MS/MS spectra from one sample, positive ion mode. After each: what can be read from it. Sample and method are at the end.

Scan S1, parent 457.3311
149.096 <100%> <C10H13O+>
189.161 <50%> <C14H21+>
135.116 <46%> <C10H15+>
175.147 <44%> <C13H19+>
161.131 <44%> <C12H17+>
185.132 <43%> <C14H17+>
187.147 <40%> <C14H19+>
313.272 <40%>
147.116 <34%> <C11H15+>
201.162 <34%> <C15H21+>
177.164 <34%> <C13H21+>
411.324 <33%> <C28H43O2+>
107.085 <33%> <C8H11+>
159.116 <32%> <C12H15+>
133.100 <32%> <C10H13+>
149.130 <31%> <C11H17+>
121.101 <29%> <C9H13+>
233.153 <28%> <C15H21O2+>
231.137 <27%>
119.085 <27%> <C9H11+>
439.320 <26%> <C29H43O3+>
95.085 <26%> <C7H11+>
What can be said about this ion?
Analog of Betulonic acid (C=C(C)C1CCC2(C(=O)O)CCC3(C)C(CCC4C5(C)CCC(=O)C(C)(C)C5CCC43C)C12); mass difference +1.9793, +O -CH2. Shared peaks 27, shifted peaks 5. So [M+H]+ of C29H44O4. The formula is firmer than the structure. tR 6.3 min.

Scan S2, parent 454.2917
313.272 <100%> <C19H37O3+>
314.275 <21%>
282.277 <19%> <C18H36NO+>
155.008 <10%> <C3H8O5P+>
95.084 <6%> <C7H11+>
133.101 <6%> <C10H13+>
121.101 <6%> <C9H13+>
161.132 <5%> <C12H17+>
173.130 <4%> <C13H17+>
239.234 <3%>
163.147 <3%>
Annotation?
[M+H]+ of LPE 16:0, C21H44NO7P (rule-based lipid annotation). tR 6.4 min.

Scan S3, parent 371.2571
147.116 <100%> <C11H15+>
325.251 <70%> <C23H33O+>
145.100 <50%> <C11H13+>
199.146 <30%> <C15H19+>
307.240 <22%> <C23H31+>
213.162 <20%> <C16H21+>
211.146 <18%> <C16H19+>
326.254 <16%>
197.132 <16%> <C15H17+>
353.248 <16%>
161.131 <15%> <C12H17+>
159.116 <15%> <C12H15+>
133.100 <15%> <C10H13+>
335.236 <13%> <C24H31O+>
148.119 <12%>
119.084 <11%> <C9H11+>
243.137 <11%> <C16H19O2+>
107.085 <10%> <C8H11+>
371.259 <9%> <C24H35O3+ precursor>
165.127 <8%> <C11H17O+>
157.100 <8%> <C12H13+>
185.131 <8%> <C14H17+>
What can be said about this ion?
Composition C24H35O3+; not identified further. Estimated probability 1.00. tR 5.7 min.

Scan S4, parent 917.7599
441.371 <100%> <C30H49O2+>
423.360 <62%> <C30H47O+>
442.376 <39%>
424.365 <22%>
203.177 <15%> <C15H23+>
217.194 <14%> <C16H25+>
233.187 <14%> <C16H25O+>
221.189 <13%> <C15H25O+>
383.329 <11%> <C27H43O+>
207.174 <10%> <C14H23O+>
215.179 <10%> <C16H23+>
443.379 <8%>
247.205 <8%> <C17H27O+>
219.174 <8%> <C15H23O+>
405.351 <8%>
191.179 <7%> <C14H23+>
189.163 <7%> <C14H21+>
149.132 <6%> <C11H17+>
261.220 <6%> <C18H29O+>
195.175 <6%>
275.235 <6%> <C19H31O+>
175.147 <6%> <C13H19+>
Best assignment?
Composition C60H101O6+; not identified further. Estimated probability 0.97. tR 7.3 min.

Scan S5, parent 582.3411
146.059 <100%> <C9H8NO+>
192.064 <89%> <C10H10NO3+>
355.263 <86%>
174.053 <66%> <C10H8NO2+>
356.267 <24%>
193.067 <14%>
147.062 <9%>
175.056 <8%>
337.253 <6%>
245.152 <5%> <C16H21O2+>
357.270 <3%>
247.165 <3%>
Best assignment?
Formula only (level 4): C31H51NO7S, [M+H]+. tR 6.1 min.

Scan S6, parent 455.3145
159.115 <100%> <C12H15+>
133.099 <84%> <C10H13+>
203.142 <84%> <C14H19O+>
161.131 <84%> <C12H17+>
187.146 <84%> <C14H19+>
175.147 <79%> <C13H19+>
173.130 <78%> <C13H17+>
147.116 <78%> <C11H15+>
145.100 <77%> <C11H13+>
437.303 <75%> <C29H41O3+>
119.085 <74%> <C9H11+>
201.162 <71%> <C15H21+>
149.130 <66%> <C11H17+>
189.162 <65%> <C14H21+>
171.115 <65%> <C13H15+>
121.100 <62%> <C9H13+>
231.136 <60%>
185.131 <59%> <C14H17+>
163.147 <55%> <C12H19+>
199.147 <52%> <C15H19+>
95.085 <52%> <C7H11+>
271.168 <44%>
What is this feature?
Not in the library, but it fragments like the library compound (C=C(C)C1CCC2(C(=O)O)CCC3(C)C(CCC4C5(C)CCC(=O)C(C)(C)C5C(O)CC43C)C12) offset by -16.0313 = -CH4. (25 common, 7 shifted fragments) Ion C29H43O4+, neutral C29H42O4. The formula is firmer than the structure. tR 5.6 min.

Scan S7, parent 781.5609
355.262 <100%> <C24H35O2+>
373.271 <90%> <C24H37O3+>
309.257 <63%> <C23H33+>
391.282 <37%> <C24H39O4+>
374.277 <28%>
337.251 <21%> <C24H33O+>
356.265 <16%>
392.287 <12%>
310.257 <11%>
357.269 <8%>
269.182 <7%>
413.266 <5%> <C26H37O4+>
375.280 <5%>
145.101 <5%> <C11H13+>
What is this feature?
Composition C48H77O8+; not identified further. Likely class: Steroids and steroid derivatives. Estimated probability 1.00. tR 5.7 min.

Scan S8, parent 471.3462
135.115 <100%> <C10H15+>
121.100 <96%> <C9H13+>
161.132 <94%> <C12H17+>
163.147 <89%> <C12H19+>
95.085 <80%> <C7H11+>
173.131 <75%> <C13H17+>
147.115 <75%> <C11H15+>
203.178 <74%> <C15H23+>
149.131 <72%> <C11H17+>
133.099 <72%> <C10H13+>
107.084 <71%> <C8H11+>
159.116 <71%> <C12H15+>
175.147 <70%> <C13H19+>
187.147 <68%> <C14H19+>
453.335 <61%> <C30H45O3+>
109.100 <61%> <C8H13+>
119.084 <56%> <C9H11+>
259.167 <54%> <C17H23O2+>
233.152 <52%> <C15H21O2+>
199.146 <52%> <C15H19+>
145.100 <49%> <C11H13+>
201.163 <49%> <C15H21+>
What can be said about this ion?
Ion C30H47O4+, likely [M+H]+ of C30H46O4; structure open. Estimated probability 0.78. tR 5.5 min.

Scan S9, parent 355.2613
309.257 <100%> <C23H33+>
145.100 <79%> <C11H13+>
355.262 <34%> <C24H35O2+ precursor>
149.131 <33%> <C11H17+>
199.147 <25%> <C15H19+>
310.260 <25%>
213.163 <15%> <C16H21+>
147.115 <14%> <C11H15+>
201.162 <13%> <C15H21+>
337.251 <12%> <C24H33O+>
159.115 <12%> <C12H15+>
146.104 <11%>
227.178 <9%> <C17H23+>
245.152 <9%> <C16H21O2+>
215.177 <9%> <C16H23+>
107.084 <8%> <C8H11+>
227.142 <8%> <C16H19O+>
133.100 <8%> <C10H13+>
119.084 <7%> <C9H11+>
259.170 <7%>
161.132 <6%> <C12H17+>
185.132 <6%> <C14H17+>
What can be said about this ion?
Composition C24H35O2+; not identified further. Possibly formed in the source. Estimated probability 1.00. May be an in-source fragment of S7. tR 5.6 min.

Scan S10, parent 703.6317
703.631 <100%> <C42H84N2NaO4+ precursor>
384.324 <91%>
401.352 <40%>
385.330 <27%>
665.600 <22%>
666.601 <9%>
402.357 <8%>
355.297 <7%> <C25H39O+>
667.600 <5%>
Annotation?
Ion C42H84N2NaO4+, likely [M+Na]+ of C42H84N2O4; structure open. Another ion of the same compound would help confirm this. Estimated probability 0.93. tR 9.1 min.

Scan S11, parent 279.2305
95.085 <100%> <C7H11+>
81.069 <84%> <C6H9+>
67.054 <33%> <C5H7+>
109.100 <32%> <C8H13+>
131.086 <23%>
93.069 <19%> <C7H9+>
79.054 <19%> <C6H7+>
107.085 <15%> <C8H11+>
121.099 <14%> <C9H13+>
91.054 <12%> <C7H7+>
149.131 <12%> <C11H17+>
82.072 <11%>
173.131 <10%>
135.116 <9%> <C10H15+>
117.070 <8%> <C9H9+>
119.083 <8%> <C9H11+>
96.087 <8%>
123.115 <7%> <C9H15+>
137.132 <6%> <C10H17+>
135.078 <6%> <C9H11O+>
159.114 <6%>
145.099 <6%> <C11H13+>
Identity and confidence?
Composition C18H31O2+; not identified further. Estimated probability 1.00. tR 6.6 min.

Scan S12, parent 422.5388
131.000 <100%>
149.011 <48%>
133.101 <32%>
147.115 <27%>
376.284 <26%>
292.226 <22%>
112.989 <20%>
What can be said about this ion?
Unassigned. tR 5.3 min.

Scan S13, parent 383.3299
163.147 <100%> <C12H19+>
215.178 <30%> <C16H23+>
149.131 <30%> <C11H17+>
175.146 <28%> <C13H19+>
161.132 <27%> <C12H17+>
365.318 <25%> <C27H41+>
383.331 <25%> <C27H43O+ precursor>
107.084 <25%> <C8H11+>
201.162 <23%> <C15H21+>
189.163 <22%> <C14H21+>
121.100 <20%> <C9H13+>
203.178 <18%> <C15H23+>
177.162 <17%> <C13H21+>
135.115 <17%> <C10H15+>
164.150 <17%>
133.099 <16%> <C10H13+>
229.193 <15%> <C17H25+>
95.084 <14%> <C7H11+>
147.115 <13%> <C11H15+>
311.273 <13%> <C23H35+>
119.084 <12%> <C9H11+>
255.210 <12%> <C19H27+>
Which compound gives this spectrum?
Composition C27H43O+; not identified further. Estimated probability 1.00. tR 7.2 min.

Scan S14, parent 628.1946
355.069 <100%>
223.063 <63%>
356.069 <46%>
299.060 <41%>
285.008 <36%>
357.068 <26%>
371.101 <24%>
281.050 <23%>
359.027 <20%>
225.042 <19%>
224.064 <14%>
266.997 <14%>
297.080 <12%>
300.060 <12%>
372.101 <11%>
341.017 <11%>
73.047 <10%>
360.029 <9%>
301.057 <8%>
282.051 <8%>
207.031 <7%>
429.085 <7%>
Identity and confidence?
No confident match or formula. tR 9.0 min.

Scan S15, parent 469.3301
275.163 <100%> <C17H23O3+>
135.116 <93%> <C10H15+>
95.085 <93%> <C7H11+>
133.100 <88%> <C10H13+>
121.099 <84%> <C9H13+>
159.115 <83%> <C12H15+>
161.131 <78%> <C12H17+>
149.131 <76%> <C11H17+>
147.115 <75%> <C11H15+>
451.320 <74%> <C30H43O3+>
107.084 <72%> <C8H11+>
171.116 <66%> <C13H15+>
119.084 <62%> <C9H11+>
145.100 <61%> <C11H13+>
173.131 <60%> <C13H17+>
257.152 <60%>
175.146 <55%> <C13H19+>
109.101 <54%> <C8H13+>
189.163 <53%> <C14H21+>
185.132 <52%> <C14H17+>
201.162 <51%> <C15H21+>
163.146 <48%> <C12H19+>
Best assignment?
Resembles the [M+H-H2O]+ spectrum of 24-oxocholesterol (LMST01010133) (CC(C)C(=O)CCC(C)C1CCC2C3CC=C4CC(O)CCC4(C)C3CCC12C, m/z 383.3308); the precursor differs by +C3H2O3. 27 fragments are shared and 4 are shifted. Ion formula C30H45O4+. Treat the relationship as a lead only. tR 5.8 min.

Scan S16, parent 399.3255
163.147 <100%> <C12H19+>
149.132 <51%> <C11H17+>
175.146 <37%> <C13H19+>
107.086 <36%> <C8H11+>
161.132 <35%> <C12H17+>
399.325 <31%> <C27H43O2+ precursor>
95.085 <27%> <C7H11+>
135.117 <25%> <C10H15+>
121.100 <24%> <C9H13+>
147.114 <21%>
109.101 <20%> <C8H13+>
133.099 <19%> <C10H13+>
187.146 <19%> <C14H19+>
201.163 <18%> <C15H21+>
381.316 <18%>
173.129 <18%>
177.164 <17%> <C13H21+>
145.100 <17%> <C11H13+>
81.067 <15%>
159.115 <15%> <C12H15+>
189.163 <14%> <C14H21+>
119.085 <14%> <C9H11+>
Identity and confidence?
Composition C27H43O2+; not identified further. Estimated probability 1.00. tR 6.3 min.

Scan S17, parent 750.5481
411.297 <100%>
227.173 <92%> <C12H23N2O2+>
298.211 <80%> <C15H28N3O3+>
524.383 <58%>
340.261 <57%> <C23H34NO+>
637.463 <49%>
750.548 <47%> <C39H72N7O7+ precursor>
199.180 <30%> <C11H23N2O+>
383.301 <28%>
453.344 <23%> <C29H45N2O2+>
412.303 <23%>
525.384 <21%>
638.470 <21%>
496.388 <21%>
185.126 <20%> <C9H17N2O2+>
295.236 <18%> <C17H31N2O2+>
479.356 <17%> <C26H47N4O4+>
253.192 <17%> <C19H25+>
341.265 <17%>
299.216 <16%>
408.325 <16%>
366.273 <16%> <C20H36N3O3+>
Identity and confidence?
Ion C39H72N7O7+, likely [M+H]+ of C39H71N7O7; structure open. Estimated probability 0.98. tR 6.6 min.

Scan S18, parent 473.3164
361.192 <100%> <C21H30O3P+>
305.128 <50%> <C17H22O3P+>
362.196 <27%>
249.067 <25%>
417.253 <15%> <C25H38O3P+>
184.888 <13%>
418.255 <11%>
473.322 <9%>
162.908 <5%>
80.949 <5%>
306.140 <5%>
Which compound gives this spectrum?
Ion C29H46O3P+, likely [M+H]+ of C29H45O3P; structure open. Estimated probability 0.93. tR 9.3 min.
Structure candidates for C29H45O3P [M+H]+, most likely first: CC(C)(C)c1ccc(OP(C)(=O)Oc2ccc(C(C)(C)C)cc2C(C)(C)C)c(C(C)(C)C)c1 0.25; bis(2,4-ditert-butylphenyl) methyl phosphite, COP(Oc1ccc(C(C)(C)C)cc1C(C)(C)C)Oc1ccc(C(C)(C)C)cc1C(C)(C)C 0.14; Cc1cc(C(C)(C)C)c(OP(O)Oc2ccc(C(C)(C)C)cc2C(C)(C)C)c(C(C)(C)C)c1 0.11; none of these 0.50

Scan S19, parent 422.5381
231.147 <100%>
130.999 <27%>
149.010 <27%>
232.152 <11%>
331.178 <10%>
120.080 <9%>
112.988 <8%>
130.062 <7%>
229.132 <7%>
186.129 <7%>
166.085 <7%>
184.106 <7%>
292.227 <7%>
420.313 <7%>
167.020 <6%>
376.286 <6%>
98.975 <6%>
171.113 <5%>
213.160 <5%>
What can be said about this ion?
Unassigned. tR 5.5 min.

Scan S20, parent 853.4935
247.080 <100%> <C10H15O7+>
187.059 <85%> <C8H11O5+>
127.038 <55%> <C6H7O3+>
169.048 <52%> <C8H9O4+>
109.027 <35%> <C6H5O2+>
457.367 <34%> <C30H49O3+>
439.355 <29%> <C30H47O2+>
229.069 <21%> <C10H13O6+>
421.344 <14%> <C30H45O+>
458.368 <14%>
248.083 <13%>
440.359 <9%>
139.036 <7%>
422.347 <6%>
188.060 <6%>
145.048 <6%> <C6H9O4+>
189.161 <6%> <C14H21+>
97.028 <5%> <C5H5O2+>
203.177 <5%> <C15H23+>
201.163 <5%> <C15H21+>
409.347 <4%>
215.178 <4%> <C16H23+>
What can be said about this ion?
Ion C45H73O15+, likely [M+H]+ of C45H72O15; structure open. Estimated probability 0.91. tR 5.7 min.

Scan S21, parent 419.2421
197.080 <100%> <C10H13O4+>
231.101 <23%> <C14H15O3+>
235.092 <19%>
135.116 <15%> <C10H15+>
198.082 <14%>
219.101 <13%> <C13H15O3+>
95.084 <13%> <C7H11+>
182.057 <11%>
191.068 <11%> <C11H11O3+>
123.115 <11%> <C9H15+>
131.000 <10%>
399.325 <10%>
245.115 <9%> <C15H17O3+>
195.102 <9%>
119.083 <9%> <C9H11+>
154.061 <9%>
109.101 <8%> <C8H13+>
151.073 <8%> <C9H11O2+>
275.125 <8%> <C16H19O4+>
237.112 <8%>
149.010 <8%>
205.086 <8%>
Best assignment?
Composition C24H35O6+; not identified further. Estimated probability 0.99. tR 6.9 min.

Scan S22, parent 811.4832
205.069 <100%> <C8H13O6+>
145.048 <60%> <C6H9O4+>
439.355 <33%> <C30H47O2+>
457.367 <32%> <C30H49O3+>
127.037 <22%> <C6H7O3+>
187.058 <20%> <C8H11O5+>
421.347 <16%> <C23H49O6+>
458.369 <12%>
440.360 <11%>
109.027 <9%> <C6H5O2+>
422.349 <8%>
206.073 <8%>
207.174 <7%> <C14H23O+>
189.164 <6%>
219.173 <6%> <C15H23O+>
169.049 <6%> <C8H9O4+>
263.198 <5%> <C17H27O2+>
97.028 <5%> <C5H5O2+>
409.346 <5%> <C29H45O+>
203.177 <5%> <C15H23+>
233.188 <5%> <C16H25O+>
146.051 <4%>
What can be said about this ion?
Ion C43H71O14+, likely [M+H]+ of C43H70O14; structure open. Estimated probability 0.94. tR 5.3 min.

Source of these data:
Sample origin: Mus musculus
MS platform: maXis
Study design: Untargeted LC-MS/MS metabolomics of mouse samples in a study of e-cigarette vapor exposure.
Sample metadata: method: C18 reversed-phase UHPLC, positive mode, maXis Impact; extract: methanol
Title: SEED - - E-cig
Keywords: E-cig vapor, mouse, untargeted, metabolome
